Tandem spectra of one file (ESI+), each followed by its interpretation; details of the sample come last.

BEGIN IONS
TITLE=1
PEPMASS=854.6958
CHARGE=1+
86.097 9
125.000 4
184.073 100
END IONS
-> ether phosphatidylcholine; PC O-42:3; C50H96NO7P; [M+H]+. tR 190 s. Energy setting: 30.

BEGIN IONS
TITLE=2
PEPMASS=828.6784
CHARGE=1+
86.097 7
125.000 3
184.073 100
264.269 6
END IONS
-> Level 3: PC O-40:2 | C48H94NO7P | [M+H]+. tR 190 s. Energy setting: 30.

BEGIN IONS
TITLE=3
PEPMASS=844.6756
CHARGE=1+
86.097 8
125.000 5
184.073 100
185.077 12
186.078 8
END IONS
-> Fragments: 125.000 C2H6O4P+, 86.097 C5H12N+. PC 40:1, C48H94NO8P, [M+H]+; phosphatidylcholine by its class-specific fragments. tR 190 s. Energy setting: 30.

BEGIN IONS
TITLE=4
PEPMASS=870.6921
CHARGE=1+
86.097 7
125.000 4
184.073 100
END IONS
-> phosphatidylcholine; PC 42:2; C50H96NO8P; [M+H]+. tR 190 s. Energy setting: 30.

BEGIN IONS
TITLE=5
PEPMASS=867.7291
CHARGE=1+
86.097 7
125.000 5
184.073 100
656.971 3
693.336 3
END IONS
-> sphingomyelin; SM 46:3;O2; C51H99N2O6P; [M+H]+. Only the total of carbons and double bonds is known. tR 191 s. Energy setting: 30.

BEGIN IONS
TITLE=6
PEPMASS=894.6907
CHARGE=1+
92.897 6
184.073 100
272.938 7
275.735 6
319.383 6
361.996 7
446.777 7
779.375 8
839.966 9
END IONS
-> [M+H]+ of PC 44:4, C52H96NO8P (rule-based lipid annotation). tR 192 s. Energy setting: 30.

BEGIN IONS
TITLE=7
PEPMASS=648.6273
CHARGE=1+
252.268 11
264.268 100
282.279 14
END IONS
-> ceramide; Cer 18:1;O2/24:1; C42H81NO3; [M+H]+. tR 192 s. Energy setting: 30.

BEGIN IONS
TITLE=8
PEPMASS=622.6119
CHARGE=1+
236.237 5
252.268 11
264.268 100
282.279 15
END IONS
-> Head-group and chain ions give ceramide: Cer 18:1;O2/22:0, C40H79NO3, [M+H]+. Double-bond positions are not determined. tR 193 s. Energy setting: 30.

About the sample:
Organism: Homo sapiens
Instrument: Thermo Q Exactive Orbitrap
Material: whole blood
Clinical group: healthy control
Method: reversed-phase C18, positive mode
Extract: methanol
This injection: chromatography: Reversed phase; Phenomenex Kinetex C18 (30 x 2.1mm,1.7um); disease state: Healthy control
Title: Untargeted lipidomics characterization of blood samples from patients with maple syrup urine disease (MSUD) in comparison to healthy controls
